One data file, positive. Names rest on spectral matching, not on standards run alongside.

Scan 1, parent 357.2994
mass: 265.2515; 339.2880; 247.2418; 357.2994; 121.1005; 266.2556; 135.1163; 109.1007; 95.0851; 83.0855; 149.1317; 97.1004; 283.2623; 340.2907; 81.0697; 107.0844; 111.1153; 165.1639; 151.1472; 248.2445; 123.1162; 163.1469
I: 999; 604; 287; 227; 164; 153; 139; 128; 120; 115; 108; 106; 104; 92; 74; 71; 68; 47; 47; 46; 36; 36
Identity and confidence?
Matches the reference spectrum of MG 18:1: C21H40O4, ion [M+H]+. Compound class: monoacylglycerol. Retention time: 9.5 min.
Annotated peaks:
  81.0697 C6H9+
  83.0855 C6H11+
  95.0851 C7H11+
  97.1004 C7H13+
  107.0844 C8H11+
  109.1007 C8H13+
  121.1005 C9H13+
  123.1162 C9H15+
  135.1163 C10H15+
  149.1317 C11H17+
  151.1472 C11H19+
  163.1469 C12H19+
  165.1639 C12H21+
  247.2418 C18H31+
  265.2515 C18H33O+ loss of C3H8O3
  283.2623 C18H35O2+ loss of C3H6O2
  339.2880 C21H39O3+ loss of H2O
  357.2994 C21H41O4+ precursor

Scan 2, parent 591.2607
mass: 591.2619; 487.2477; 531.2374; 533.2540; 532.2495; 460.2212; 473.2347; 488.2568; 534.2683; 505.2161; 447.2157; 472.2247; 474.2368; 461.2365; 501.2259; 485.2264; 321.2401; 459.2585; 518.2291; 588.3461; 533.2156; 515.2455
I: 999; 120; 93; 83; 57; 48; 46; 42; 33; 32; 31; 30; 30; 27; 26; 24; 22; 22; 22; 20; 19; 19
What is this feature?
Unknown. Retention time: 9.8 min.

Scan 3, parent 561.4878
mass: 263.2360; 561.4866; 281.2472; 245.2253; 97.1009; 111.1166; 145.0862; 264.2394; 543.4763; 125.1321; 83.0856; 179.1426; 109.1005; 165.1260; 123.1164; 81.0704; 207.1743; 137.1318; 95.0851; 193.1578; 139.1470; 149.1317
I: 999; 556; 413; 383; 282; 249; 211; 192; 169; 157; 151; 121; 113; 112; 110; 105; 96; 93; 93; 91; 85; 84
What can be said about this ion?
Ion formula C36H65O4+; adduct and structure open. Class: Fatty Acyls. Retention time: 9.5 min.
Annotated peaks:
  81.0704 C6H9+
  83.0856 C6H11+
  95.0851 C7H11+
  97.1009 C7H13+
  109.1005 C8H13+
  111.1166 C8H15+
  123.1164 C9H15+
  125.1321 C9H17+
  137.1318 C10H17+
  139.1470 C10H19+
  145.0862 C7H13O3+
  149.1317 C11H17+
  165.1260 C11H17O+
  179.1426 C12H19O+
  193.1578 C13H21O+
  207.1743 C14H23O+
  245.2253 C18H29+
  263.2360 C18H31O+
  281.2472 C18H33O2+
  543.4763 C36H63O3+ loss of H2O
  561.4866 C36H65O4+ precursor

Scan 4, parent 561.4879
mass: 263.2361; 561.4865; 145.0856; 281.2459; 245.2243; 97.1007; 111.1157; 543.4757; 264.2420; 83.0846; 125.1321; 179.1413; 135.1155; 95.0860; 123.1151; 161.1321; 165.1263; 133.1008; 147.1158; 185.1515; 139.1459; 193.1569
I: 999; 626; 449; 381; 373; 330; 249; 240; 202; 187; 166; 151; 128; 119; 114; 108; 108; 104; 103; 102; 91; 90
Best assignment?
Ion formula C36H65O4+; adduct and structure open. Class: Fatty Acyls. Retention time: 9.6 min.
Annotated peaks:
  83.0846 C6H11+
  95.0860 C7H11+
  97.1007 C7H13+
  111.1157 C8H15+
  125.1321 C9H17+
  133.1008 C10H13+
  135.1155 C10H15+
  145.0856 C7H13O3+
  147.1158 C11H15+
  161.1321 C12H17+
  165.1263 C11H17O+
  245.2243 C18H29+
  263.2361 C18H31O+
  281.2459 C18H33O2+
  543.4757 C36H63O3+ loss of H2O
  561.4865 C36H65O4+ precursor

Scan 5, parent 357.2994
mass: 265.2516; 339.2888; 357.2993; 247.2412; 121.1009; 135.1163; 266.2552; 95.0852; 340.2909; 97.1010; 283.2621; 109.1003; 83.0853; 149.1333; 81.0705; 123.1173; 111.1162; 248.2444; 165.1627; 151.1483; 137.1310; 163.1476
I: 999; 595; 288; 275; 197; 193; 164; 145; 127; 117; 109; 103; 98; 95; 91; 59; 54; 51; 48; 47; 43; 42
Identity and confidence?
MG 18:1, C21H40O4, [M+H]+ (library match). Class: monoacylglycerol. Retention time: 9.6 min.
Annotated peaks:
  81.0705 C6H9+
  83.0853 C6H11+
  95.0852 C7H11+
  97.1010 C7H13+
  109.1003 C8H13+
  111.1162 C8H15+
  121.1009 C9H13+
  123.1173 C9H15+
  135.1163 C10H15+
  137.1310 C10H17+
  151.1483 C11H19+
  163.1476 C12H19+
  165.1627 C12H21+
  247.2412 C18H31+
  265.2516 C18H33O+ loss of C3H8O3
  283.2621 C18H35O2+ loss of C3H6O2
  339.2888 C21H39O3+ loss of H2O
  357.2993 C21H41O4+ precursor

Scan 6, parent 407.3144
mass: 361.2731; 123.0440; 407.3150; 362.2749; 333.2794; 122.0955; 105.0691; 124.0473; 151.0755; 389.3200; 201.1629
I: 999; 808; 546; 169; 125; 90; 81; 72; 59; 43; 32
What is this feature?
Ion C25H43O4+, likely [M+H]+ of C25H42O4; structure open. Retention time: 9.8 min.
Annotated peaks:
  105.0691 C8H9+
  123.0440 C7H7O2+
  151.0755 C9H11O2+
  361.2731 C23H37O3+ loss of C2H6O
  407.3150 C25H43O4+ precursor

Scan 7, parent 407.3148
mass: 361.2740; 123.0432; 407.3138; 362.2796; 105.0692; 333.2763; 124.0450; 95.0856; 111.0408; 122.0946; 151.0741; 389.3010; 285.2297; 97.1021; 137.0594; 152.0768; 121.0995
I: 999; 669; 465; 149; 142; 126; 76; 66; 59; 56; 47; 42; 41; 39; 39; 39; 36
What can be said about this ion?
Ion C25H43O4+, likely [M+H]+ of C25H42O4; structure open. Retention time: 9.8 min.
Annotated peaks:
  95.0856 C7H11+
  105.0692 C8H9+
  123.0432 C7H7O2+
  151.0741 C9H11O2+
  333.2763 C22H37O2+ loss of C3H6O2
  361.2740 C23H37O3+ loss of C2H6O
  407.3138 C25H43O4+ precursor

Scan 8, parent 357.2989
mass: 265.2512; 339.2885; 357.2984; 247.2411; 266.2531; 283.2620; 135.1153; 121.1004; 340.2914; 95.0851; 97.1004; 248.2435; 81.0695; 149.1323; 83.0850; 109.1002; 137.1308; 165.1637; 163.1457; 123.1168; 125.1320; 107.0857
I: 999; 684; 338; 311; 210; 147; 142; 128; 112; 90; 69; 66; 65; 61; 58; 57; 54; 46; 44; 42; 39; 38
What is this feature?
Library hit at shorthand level: MG 18:1 | C21H40O4 | [M+H]+. (monoacylglycerol). Retention time: 9.6 min.
Annotated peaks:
  81.0695 C6H9+
  83.0850 C6H11+
  95.0851 C7H11+
  97.1004 C7H13+
  107.0857 C8H11+
  109.1002 C8H13+
  121.1004 C9H13+
  123.1168 C9H15+
  125.1320 C9H17+
  149.1323 C11H17+
  165.1637 C12H21+
  247.2411 C18H31+
  265.2512 C18H33O+ loss of C3H8O3
  283.2620 C18H35O2+ loss of C3H6O2
  339.2885 C21H39O3+ loss of H2O
  357.2984 C21H41O4+ precursor

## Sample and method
Organism or sample type: Mus musculus
MS platform: maXis
Preparation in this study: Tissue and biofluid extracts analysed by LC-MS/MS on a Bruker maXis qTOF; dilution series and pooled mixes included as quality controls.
Treatment: saline, Streptococcus
Material: feces
Title: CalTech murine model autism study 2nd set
